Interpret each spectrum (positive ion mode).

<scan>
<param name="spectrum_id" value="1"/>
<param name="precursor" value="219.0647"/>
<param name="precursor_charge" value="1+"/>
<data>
<Peak mz="91.0545" intensity="0.033"/>
<Peak mz="105.0701" intensity="0.028" ion="C8H9+"/>
<Peak mz="115.0542" intensity="0.077"/>
<Peak mz="117.0699" intensity="0.292" ion="C9H9+"/>
<Peak mz="145.0646" intensity="0.493" ion="C10H9O+"/>
<Peak mz="145.1009" intensity="0.065"/>
<Peak mz="147.0440" intensity="0.038" ion="C9H7O2+"/>
<Peak mz="149.0596" intensity="0.046"/>
<Peak mz="173.0595" intensity="0.622" ion="C11H9O2+"/>
<Peak mz="175.0737" intensity="0.026"/>
<Peak mz="191.0699" intensity="0.166" ion="C11H11O3+"/>
<Peak mz="201.0542" intensity="1.000" ion="C12H9O3+"/>
<Peak mz="203.1429" intensity="0.052"/>
<Peak mz="219.0648" intensity="0.750" ion="C12H11O4+ precursor"/>
</data>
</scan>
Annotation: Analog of 8,9-epoxy-14-oxo-germacra-1,10E,4,5Z,7,11-trienolide (C=C1C(=O)OC2C=C(C)CCC=C(C=O)C3OC3C12); mass difference -42.0470, -C3H6. Formula C12H10O4, [M+H]+. The formula is firmer than the structure. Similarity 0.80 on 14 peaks. Energy setting: 27.5.

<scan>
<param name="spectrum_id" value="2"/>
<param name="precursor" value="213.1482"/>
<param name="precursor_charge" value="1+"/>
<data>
<Peak mz="55.0551" intensity="0.232" ion="C4H7+"/>
<Peak mz="56.9656" intensity="0.301"/>
<Peak mz="67.0550" intensity="0.745" ion="C5H7+"/>
<Peak mz="69.0706" intensity="0.365" ion="C5H9+"/>
<Peak mz="79.0549" intensity="0.447" ion="C6H7+"/>
<Peak mz="81.0705" intensity="1.000" ion="C6H9+"/>
<Peak mz="83.0861" intensity="0.211" ion="C6H11+"/>
<Peak mz="91.0547" intensity="0.194" ion="C7H7+"/>
<Peak mz="93.0703" intensity="0.645" ion="C7H9+"/>
<Peak mz="95.0860" intensity="0.319" ion="C7H11+"/>
<Peak mz="107.0859" intensity="0.360" ion="C8H11+"/>
<Peak mz="121.1013" intensity="0.245" ion="C9H13+"/>
<Peak mz="149.1323" intensity="0.601" ion="C11H17+"/>
<Peak mz="195.0651" intensity="0.494"/>
</data>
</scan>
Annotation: The ion is C12H21O3+. Confidence 1.00. Energy setting: 27.5.

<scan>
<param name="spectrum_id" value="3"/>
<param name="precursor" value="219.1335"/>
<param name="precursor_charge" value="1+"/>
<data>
<Peak mz="60.0452" intensity="1.000" ion="C2H6NO+"/>
<Peak mz="86.0969" intensity="0.683" ion="C5H12N+"/>
<Peak mz="87.0558" intensity="0.035" ion="C3H7N2O+"/>
<Peak mz="98.9759" intensity="0.028"/>
<Peak mz="116.9857" intensity="0.022"/>
<Peak mz="128.1068" intensity="0.025" ion="C7H14NO+"/>
<Peak mz="132.1018" intensity="0.578" ion="C6H14NO2+"/>
<Peak mz="159.0288" intensity="0.025"/>
<Peak mz="173.1284" intensity="0.303" ion="C8H17N2O2+"/>
<Peak mz="201.1230" intensity="0.071" ion="C9H17N2O3+"/>
<Peak mz="203.1426" intensity="0.024"/>
<Peak mz="219.1337" intensity="0.193" ion="C9H19N2O4+ precursor"/>
</data>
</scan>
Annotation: Neutral formula C9H18N2O4 ([M+H]+); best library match Serylleucine, SMILES CC(C)CC(NC(=O)C(N)CO)C(=O)O. A positional isomer or stereoisomer could give the same spectrum. (Organic acids and derivatives / Carboxylic acids and derivatives). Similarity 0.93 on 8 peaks. Energy setting: 27.5.

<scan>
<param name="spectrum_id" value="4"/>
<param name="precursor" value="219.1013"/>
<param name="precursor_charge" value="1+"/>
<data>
<Peak mz="115.0544" intensity="0.031" ion="C9H7+"/>
<Peak mz="128.0621" intensity="0.049"/>
<Peak mz="134.0358" intensity="0.032"/>
<Peak mz="145.0647" intensity="0.078" ion="C10H9O+"/>
<Peak mz="147.0438" intensity="0.031" ion="C9H7O2+"/>
<Peak mz="153.0695" intensity="0.033" ion="C12H9+"/>
<Peak mz="158.0725" intensity="0.169" ion="C11H10O+•"/>
<Peak mz="160.0880" intensity="0.054"/>
<Peak mz="173.0959" intensity="0.044" ion="C12H13O+"/>
<Peak mz="183.0802" intensity="0.082" ion="C13H11O+"/>
<Peak mz="186.0674" intensity="0.113" ion="C12H10O2+•"/>
<Peak mz="201.0907" intensity="0.561" ion="C13H13O2+"/>
<Peak mz="204.0778" intensity="0.123" ion="C12H12O3+•"/>
<Peak mz="219.1013" intensity="1.000" ion="C13H15O3+ precursor"/>
</data>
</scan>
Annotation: Ion C13H15O3+, likely [M+H]+ of C13H14O3; structure open. Confidence 0.84. Energy setting: 27.5.
Structure candidates for C13H14O3 [M+H]+, most likely first: 0.37 3-butylidene-7-methoxy-2-benzofuran-1-one, CCCC=C1OC(=O)c2c(OC)cccc21 | 0.06 8-methoxy-3-propylisochromen-1-one, CCCc1cc2cccc(OC)c2c(=O)o1 | 0.05 3-methoxy-2-pent-1-ynylbenzoic acid, CCCC#Cc1c(OC)cccc1C(=O)O | 0.52 something else

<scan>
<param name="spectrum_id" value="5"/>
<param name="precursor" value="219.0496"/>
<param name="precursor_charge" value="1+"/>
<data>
<Peak mz="55.0186" intensity="0.035"/>
<Peak mz="61.0291" intensity="0.205" ion="C2H5O2+"/>
<Peak mz="71.0134" intensity="0.302" ion="C3H3O2+"/>
<Peak mz="75.0447" intensity="0.474" ion="C3H7O2+"/>
<Peak mz="87.0445" intensity="0.139" ion="C4H7O2+"/>
<Peak mz="89.0237" intensity="0.062" ion="C3H5O3+"/>
<Peak mz="103.0393" intensity="0.561" ion="C4H7O3+"/>
<Peak mz="131.0339" intensity="0.126" ion="C5H7O4+"/>
<Peak mz="159.0287" intensity="1.000" ion="C6H7O5+"/>
<Peak mz="187.0235" intensity="0.091" ion="C7H7O6+"/>
<Peak mz="201.0546" intensity="0.022"/>
<Peak mz="203.1435" intensity="0.030"/>
<Peak mz="219.0491" intensity="0.138" ion="C8H11O7+ precursor"/>
</data>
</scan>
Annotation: Ion C8H11O7+, likely [M+H]+ of C8H10O7; structure open. Confidence 0.75. Energy setting: 27.5.

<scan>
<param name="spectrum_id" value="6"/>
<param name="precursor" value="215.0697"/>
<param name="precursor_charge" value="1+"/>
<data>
<Peak mz="72.9378" intensity="0.074"/>
<Peak mz="113.9638" intensity="0.124"/>
<Peak mz="128.0620" intensity="0.485" ion="C10H8+•"/>
<Peak mz="129.0699" intensity="0.502" ion="C10H9+"/>
<Peak mz="131.0854" intensity="0.081" ion="C10H11+"/>
<Peak mz="131.9741" intensity="0.088"/>
<Peak mz="144.0568" intensity="0.075"/>
<Peak mz="145.0646" intensity="0.088" ion="C10H9O+"/>
<Peak mz="147.0802" intensity="0.088"/>
<Peak mz="159.0803" intensity="0.356" ion="C11H11O+"/>
<Peak mz="172.0516" intensity="0.073"/>
<Peak mz="187.0751" intensity="1.000" ion="C12H11O2+"/>
<Peak mz="200.0466" intensity="0.129" ion="C12H8O3+•"/>
<Peak mz="215.0699" intensity="0.994" ion="C13H11O3+ precursor"/>
</data>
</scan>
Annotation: The ion is C13H11O3+. Confidence 0.98. Energy setting: 27.5.

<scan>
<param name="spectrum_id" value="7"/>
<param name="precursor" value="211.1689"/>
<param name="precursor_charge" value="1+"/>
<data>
<Peak mz="67.0549" intensity="0.245" ion="C5H7+"/>
<Peak mz="69.0705" intensity="0.165" ion="C5H9+"/>
<Peak mz="81.0704" intensity="0.245" ion="C6H9+"/>
<Peak mz="93.0703" intensity="0.145" ion="C7H9+"/>
<Peak mz="95.0860" intensity="0.318" ion="C7H11+"/>
<Peak mz="107.0857" intensity="0.259" ion="C8H11+"/>
<Peak mz="109.1014" intensity="1.000" ion="C8H13+"/>
<Peak mz="119.0857" intensity="0.235"/>
<Peak mz="123.0805" intensity="0.150" ion="C8H11O+"/>
<Peak mz="133.1011" intensity="0.217" ion="C10H13+"/>
<Peak mz="135.1167" intensity="0.678" ion="C10H15+"/>
<Peak mz="137.0960" intensity="0.180" ion="C9H13O+"/>
<Peak mz="175.1479" intensity="0.269" ion="C13H19+"/>
<Peak mz="193.1585" intensity="0.278" ion="C13H21O+"/>
</data>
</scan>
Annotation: The ion is C13H23O2+. Confidence 1.00. Energy setting: 27.5.

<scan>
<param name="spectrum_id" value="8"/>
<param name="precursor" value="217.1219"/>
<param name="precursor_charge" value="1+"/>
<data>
<Peak mz="55.0550" intensity="0.247" ion="C4H7+"/>
<Peak mz="79.0547" intensity="0.248" ion="C6H7+"/>
<Peak mz="81.0704" intensity="0.510" ion="C6H9+"/>
<Peak mz="83.0496" intensity="0.441" ion="C5H7O+"/>
<Peak mz="109.0649" intensity="0.360" ion="C7H9O+"/>
<Peak mz="111.0442" intensity="0.642" ion="C6H7O2+"/>
<Peak mz="121.0648" intensity="1.000" ion="C8H9O+"/>
<Peak mz="127.0753" intensity="0.311" ion="C7H11O2+"/>
<Peak mz="155.0700" intensity="0.713"/>
<Peak mz="157.1009" intensity="0.198" ion="C12H13+"/>
<Peak mz="171.1166" intensity="0.216" ion="C13H15+"/>
<Peak mz="173.0808" intensity="0.605"/>
<Peak mz="199.1116" intensity="0.433" ion="C14H15O+"/>
<Peak mz="217.1223" intensity="0.730" ion="C14H17O2+ precursor"/>
</data>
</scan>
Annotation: The ion is C14H17O2+. Confidence 0.99. Energy setting: 27.5.

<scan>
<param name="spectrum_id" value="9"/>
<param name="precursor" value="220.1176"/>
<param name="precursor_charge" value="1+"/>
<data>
<Peak mz="57.0707" intensity="0.063" ion="C4H9+"/>
<Peak mz="70.0295" intensity="0.062" ion="C3H4NO+"/>
<Peak mz="72.0451" intensity="0.142" ion="C3H6NO+"/>
<Peak mz="85.0653" intensity="0.114" ion="C5H9O+"/>
<Peak mz="90.0554" intensity="1.000" ion="C3H8NO2+"/>
<Peak mz="95.0494" intensity="0.068" ion="C6H7O+"/>
<Peak mz="98.0240" intensity="0.144" ion="C4H4NO2+"/>
<Peak mz="103.0756" intensity="0.077" ion="C5H11O2+"/>
<Peak mz="116.0344" intensity="0.131" ion="C4H6NO3+"/>
<Peak mz="124.0757" intensity="0.174" ion="C7H10NO+"/>
<Peak mz="142.0861" intensity="0.076" ion="C7H12NO2+"/>
<Peak mz="184.0967" intensity="0.201" ion="C9H14NO3+"/>
<Peak mz="202.1071" intensity="0.355" ion="C9H16NO4+"/>
<Peak mz="220.1176" intensity="0.486" ion="C9H18NO5+ precursor"/>
</data>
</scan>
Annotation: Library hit: pantothenic acid; C9H17NO5; [M+H]+; O=C(O)CCNC(=O)C(O)C(C)(C)CO. A positional isomer or stereoisomer could give the same spectrum. Class: Organooxygen compounds. Energy setting: 27.5.

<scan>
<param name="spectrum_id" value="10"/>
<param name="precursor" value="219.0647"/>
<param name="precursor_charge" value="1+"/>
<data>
<Peak mz="91.0545" intensity="0.033"/>
<Peak mz="105.0701" intensity="0.028" ion="C8H9+"/>
<Peak mz="115.0542" intensity="0.077"/>
<Peak mz="117.0699" intensity="0.292" ion="C9H9+"/>
<Peak mz="145.0646" intensity="0.493" ion="C10H9O+"/>
<Peak mz="145.1009" intensity="0.065"/>
<Peak mz="147.0440" intensity="0.038" ion="C9H7O2+"/>
<Peak mz="149.0596" intensity="0.046"/>
<Peak mz="173.0595" intensity="0.622" ion="C11H9O2+"/>
<Peak mz="175.0737" intensity="0.026"/>
<Peak mz="191.0699" intensity="0.166" ion="C11H11O3+"/>
<Peak mz="201.0542" intensity="1.000" ion="C12H9O3+"/>
<Peak mz="203.1429" intensity="0.052"/>
<Peak mz="219.0648" intensity="0.750" ion="C12H11O4+ precursor"/>
</data>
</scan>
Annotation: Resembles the [M+H]+ spectrum of 8,9-epoxy-14-oxo-germacra-1,10E,4,5Z,7,11-trienolide (C=C1C(=O)OC2C=C(C)CCC=C(C=O)C3OC3C12, m/z 261.1121); the precursor differs by -C3H6. Formula C12H10O4, [M+H]+. The formula is firmer than the structure. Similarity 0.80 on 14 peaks. Energy setting: 27.5.

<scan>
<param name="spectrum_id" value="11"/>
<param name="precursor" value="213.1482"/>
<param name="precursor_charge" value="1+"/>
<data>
<Peak mz="55.0550" intensity="0.208" ion="C4H7+"/>
<Peak mz="67.0550" intensity="0.754" ion="C5H7+"/>
<Peak mz="69.0706" intensity="0.260" ion="C5H9+"/>
<Peak mz="79.0548" intensity="0.363" ion="C6H7+"/>
<Peak mz="81.0705" intensity="1.000" ion="C6H9+"/>
<Peak mz="91.0546" intensity="0.187" ion="C7H7+"/>
<Peak mz="93.0704" intensity="0.732" ion="C7H9+"/>
<Peak mz="95.0860" intensity="0.302" ion="C7H11+"/>
<Peak mz="107.0858" intensity="0.327" ion="C8H11+"/>
<Peak mz="121.1013" intensity="0.269" ion="C9H13+"/>
<Peak mz="149.1325" intensity="0.628" ion="C11H17+"/>
<Peak mz="159.1168" intensity="0.242" ion="C12H15+"/>
<Peak mz="195.0651" intensity="0.400"/>
<Peak mz="195.1378" intensity="0.194" ion="C12H19O2+"/>
</data>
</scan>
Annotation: The ion is C12H21O3+. Confidence 1.00. Energy setting: 27.5.

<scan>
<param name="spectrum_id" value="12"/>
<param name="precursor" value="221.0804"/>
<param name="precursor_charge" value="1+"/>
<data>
<Peak mz="91.0546" intensity="0.064" ion="C7H7+"/>
<Peak mz="105.0701" intensity="0.057" ion="C8H9+"/>
<Peak mz="115.0543" intensity="0.144" ion="C9H7+"/>
<Peak mz="117.0700" intensity="0.212" ion="C9H9+"/>
<Peak mz="145.0646" intensity="0.157" ion="C10H9O+"/>
<Peak mz="147.0807" intensity="0.021" ion="C10H11O+"/>
<Peak mz="149.0595" intensity="0.048" ion="C9H9O2+"/>
<Peak mz="163.0747" intensity="0.019" ion="C10H11O2+"/>
<Peak mz="173.0595" intensity="0.284" ion="C11H9O2+"/>
<Peak mz="175.0752" intensity="0.169" ion="C11H11O2+"/>
<Peak mz="177.0544" intensity="0.035" ion="C10H9O3+"/>
<Peak mz="191.0700" intensity="0.137" ion="C11H11O3+"/>
<Peak mz="203.0700" intensity="0.472" ion="C12H11O3+"/>
<Peak mz="221.0805" intensity="1.000" ion="C12H13O4+ precursor"/>
</data>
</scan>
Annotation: The ion is C12H13O4+. Confidence 1.00. Energy setting: 27.5.

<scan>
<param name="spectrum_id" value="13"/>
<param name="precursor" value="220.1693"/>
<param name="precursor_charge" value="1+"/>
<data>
<Peak mz="70.0924" intensity="0.007"/>
<Peak mz="118.0653" intensity="0.070" ion="C8H8N+"/>
<Peak mz="132.0806" intensity="0.021" ion="C9H10N+"/>
<Peak mz="133.0884" intensity="0.010"/>
<Peak mz="134.0961" intensity="0.005"/>
<Peak mz="146.0958" intensity="0.019" ion="C10H12N+"/>
<Peak mz="162.0911" intensity="0.045" ion="C10H12NO+"/>
<Peak mz="176.1078" intensity="0.030" ion="C11H14NO+"/>
<Peak mz="176.1432" intensity="0.237" ion="C12H18N+"/>
<Peak mz="177.1149" intensity="0.011"/>
<Peak mz="190.1222" intensity="0.024" ion="C12H16NO+"/>
<Peak mz="202.1587" intensity="0.007"/>
<Peak mz="205.1589" intensity="0.009"/>
<Peak mz="220.1693" intensity="1.000" ion="C14H22NO+ precursor"/>
</data>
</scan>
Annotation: Ion C14H22NO+, likely [M+H]+ of C14H21NO; structure open. Confidence 0.98. Energy setting: 27.5.
Structure candidates for C14H21NO [M+H]+, most likely first: 0.14 4-(4-butylphenyl)morpholine, CCCCc1ccc(N2CCOCC2)cc1 | 0.05 4-[4-(2-methylpropyl)phenyl]morpholine, CC(C)Cc1ccc(N2CCOCC2)cc1 | 0.04 4-[3-(2-methylpropyl)phenyl]morpholine, CC(C)Cc1cccc(N2CCOCC2)c1 | 0.77 something else

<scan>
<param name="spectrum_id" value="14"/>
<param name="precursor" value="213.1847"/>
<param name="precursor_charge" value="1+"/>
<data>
<Peak mz="69.0706" intensity="0.214" ion="C5H9+"/>
<Peak mz="81.0705" intensity="0.268" ion="C6H9+"/>
<Peak mz="93.0703" intensity="0.242" ion="C7H9+"/>
<Peak mz="95.0860" intensity="0.376" ion="C7H11+"/>
<Peak mz="99.0809" intensity="0.307" ion="C6H11O+"/>
<Peak mz="107.0858" intensity="0.416" ion="C8H11+"/>
<Peak mz="109.1014" intensity="0.284" ion="C8H13+"/>
<Peak mz="111.0806" intensity="0.153" ion="C7H11O+"/>
<Peak mz="121.1013" intensity="0.578"/>
<Peak mz="135.1168" intensity="0.216" ion="C10H15+"/>
<Peak mz="177.1637" intensity="1.000" ion="C13H21+"/>
<Peak mz="195.0653" intensity="0.192"/>
<Peak mz="195.1742" intensity="0.252" ion="C13H23O+"/>
<Peak mz="213.1849" intensity="0.203" ion="C13H25O2+ precursor"/>
</data>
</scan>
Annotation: The ion is C13H25O2+. Confidence 1.00. Energy setting: 27.5.

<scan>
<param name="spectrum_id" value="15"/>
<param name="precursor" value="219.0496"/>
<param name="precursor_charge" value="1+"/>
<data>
<Peak mz="55.0185" intensity="0.037"/>
<Peak mz="61.0291" intensity="0.167" ion="C2H5O2+"/>
<Peak mz="71.0135" intensity="0.254" ion="C3H3O2+"/>
<Peak mz="75.0447" intensity="0.465" ion="C3H7O2+"/>
<Peak mz="87.0445" intensity="0.141" ion="C4H7O2+"/>
<Peak mz="89.0237" intensity="0.082" ion="C3H5O3+"/>
<Peak mz="103.0393" intensity="0.515" ion="C4H7O3+"/>
<Peak mz="131.0338" intensity="0.135" ion="C5H7O4+"/>
<Peak mz="146.0597" intensity="0.047"/>
<Peak mz="159.0286" intensity="1.000" ion="C6H7O5+"/>
<Peak mz="187.0236" intensity="0.107" ion="C7H7O6+"/>
<Peak mz="201.0544" intensity="0.029"/>
<Peak mz="203.1428" intensity="0.044"/>
<Peak mz="219.0490" intensity="0.140" ion="C8H11O7+ precursor"/>
</data>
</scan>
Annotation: Ion C8H11O7+, likely [M+H]+ of C8H10O7; structure open. Confidence 0.75. Energy setting: 27.5.

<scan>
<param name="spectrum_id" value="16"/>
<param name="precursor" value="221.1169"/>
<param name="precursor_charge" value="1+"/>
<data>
<Peak mz="55.0550" intensity="0.118" ion="C4H7+"/>
<Peak mz="91.0546" intensity="0.152" ion="C7H7+"/>
<Peak mz="105.0702" intensity="0.322" ion="C8H9+"/>
<Peak mz="107.0858" intensity="0.239" ion="C8H11+"/>
<Peak mz="119.0856" intensity="0.432" ion="C9H11+"/>
<Peak mz="121.0649" intensity="0.545" ion="C8H9O+"/>
<Peak mz="123.0806" intensity="0.156" ion="C8H11O+"/>
<Peak mz="133.1011" intensity="0.276" ion="C10H13+"/>
<Peak mz="147.1167" intensity="0.803" ion="C11H15+"/>
<Peak mz="175.1116" intensity="1.000" ion="C12H15O+"/>
<Peak mz="179.0337" intensity="0.150"/>
<Peak mz="203.0701" intensity="0.127"/>
<Peak mz="203.1062" intensity="0.187" ion="C13H15O2+"/>
<Peak mz="221.1168" intensity="0.724" ion="C13H17O3+ precursor"/>
</data>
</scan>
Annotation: Ion C13H17O3+, likely [M+H]+ of C13H16O3; structure open. Confidence 0.79. Energy setting: 27.5.

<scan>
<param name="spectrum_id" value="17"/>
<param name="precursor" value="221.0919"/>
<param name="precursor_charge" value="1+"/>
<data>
<Peak mz="56.9655" intensity="0.065"/>
<Peak mz="70.0659" intensity="0.070" ion="C4H8N+"/>
<Peak mz="72.0815" intensity="0.089"/>
<Peak mz="84.0815" intensity="0.049" ion="C5H10N+"/>
<Peak mz="85.0289" intensity="0.050" ion="C4H5O2+"/>
<Peak mz="98.9756" intensity="0.070"/>
<Peak mz="130.0651" intensity="0.776" ion="C9H8N+"/>
<Peak mz="132.0444" intensity="0.401" ion="C8H6NO+"/>
<Peak mz="157.0760" intensity="0.574" ion="C10H9N2+"/>
<Peak mz="158.0600" intensity="0.787" ion="C10H8NO+"/>
<Peak mz="175.0865" intensity="1.000" ion="C10H11N2O+"/>
<Peak mz="203.0814" intensity="0.370" ion="C11H11N2O2+"/>
<Peak mz="204.0660" intensity="0.052" ion="C11H10NO3+"/>
<Peak mz="221.0921" intensity="0.201" ion="C11H13N2O3+ precursor"/>
</data>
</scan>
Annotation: Ion C11H13N2O3+, likely [M+H]+ of C11H12N2O3; structure open. Confidence 0.94. Energy setting: 27.5.
Structure candidates for C11H12N2O3 [M+H]+, most likely first: 0.35 Oxindolylalanine, NC(CC1C(=O)Nc2ccccc21)C(=O)O | 0.06 2-amino-3-(3-hydroxyindol-3-yl)propanoic acid, NC(CC1(O)C=Nc2ccccc21)C(=O)O | 0.06 O=CC1CC2(O)c3ccccc3NC2(O)N1 | 0.03 O=C(O)C1CC2c3ccccc3NOC2N1 | 0.50 something else

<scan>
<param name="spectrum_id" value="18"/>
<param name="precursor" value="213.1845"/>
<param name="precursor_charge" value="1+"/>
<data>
<Peak mz="55.0550" intensity="0.260" ion="C4H7+"/>
<Peak mz="67.0549" intensity="0.233" ion="C5H7+"/>
<Peak mz="69.0706" intensity="0.542" ion="C5H9+"/>
<Peak mz="81.0704" intensity="0.612" ion="C6H9+"/>
<Peak mz="93.0703" intensity="0.484" ion="C7H9+"/>
<Peak mz="95.0859" intensity="0.485" ion="C7H11+"/>
<Peak mz="107.0857" intensity="0.477" ion="C8H11+"/>
<Peak mz="121.1012" intensity="0.482"/>
<Peak mz="135.1167" intensity="0.284" ion="C10H15+"/>
<Peak mz="137.1324" intensity="0.212" ion="C10H17+"/>
<Peak mz="149.1323" intensity="1.000" ion="C11H17+"/>
<Peak mz="177.1635" intensity="0.529" ion="C13H21+"/>
<Peak mz="195.0649" intensity="0.221"/>
<Peak mz="195.1378" intensity="0.550"/>
</data>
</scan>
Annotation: The ion is C13H25O2+. Confidence 1.00. Energy setting: 27.5.

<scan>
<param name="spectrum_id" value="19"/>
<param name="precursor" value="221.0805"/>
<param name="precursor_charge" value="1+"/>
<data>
<Peak mz="91.0546" intensity="0.130" ion="C7H7+"/>
<Peak mz="105.0337" intensity="0.076" ion="C7H5O+"/>
<Peak mz="105.0702" intensity="0.122" ion="C8H9+"/>
<Peak mz="107.0491" intensity="0.082" ion="C7H7O+"/>
<Peak mz="119.0857" intensity="0.152" ion="C9H11+"/>
<Peak mz="121.0649" intensity="0.088" ion="C8H9O+"/>
<Peak mz="147.0802" intensity="0.201" ion="C10H11O+"/>
<Peak mz="147.1169" intensity="0.117"/>
<Peak mz="149.0231" intensity="0.080" ion="C8H5O3+"/>
<Peak mz="151.0388" intensity="0.110" ion="C8H7O3+"/>
<Peak mz="175.0748" intensity="0.154" ion="C11H11O2+"/>
<Peak mz="175.1112" intensity="0.110"/>
<Peak mz="203.0700" intensity="0.400" ion="C12H11O3+"/>
<Peak mz="221.0805" intensity="1.000" ion="C12H13O4+ precursor"/>
</data>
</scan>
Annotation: The ion is C12H13O4+. Confidence 0.99. Energy setting: 27.5.

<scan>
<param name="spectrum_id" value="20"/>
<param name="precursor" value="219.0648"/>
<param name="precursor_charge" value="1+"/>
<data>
<Peak mz="70.0073" intensity="0.038"/>
<Peak mz="115.0543" intensity="0.093" ion="C9H7+"/>
<Peak mz="117.0700" intensity="0.299" ion="C9H9+"/>
<Peak mz="145.0646" intensity="0.552" ion="C10H9O+"/>
<Peak mz="149.0597" intensity="0.037"/>
<Peak mz="173.0596" intensity="0.644" ion="C11H9O2+"/>
<Peak mz="191.0700" intensity="0.151" ion="C11H11O3+"/>
<Peak mz="201.0543" intensity="1.000" ion="C12H9O3+"/>
<Peak mz="202.0572" intensity="0.020"/>
<Peak mz="219.0649" intensity="0.675" ion="C12H11O4+ precursor"/>
</data>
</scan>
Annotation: The ion is C12H11O4+. Confidence 1.00. Energy setting: 27.5.

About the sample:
Study organism: Coriandrum sativum
Acquired on: Q Exactive
Project: Reference metabolome of Coriandrum sativum, several tissues, redundant spectra removed
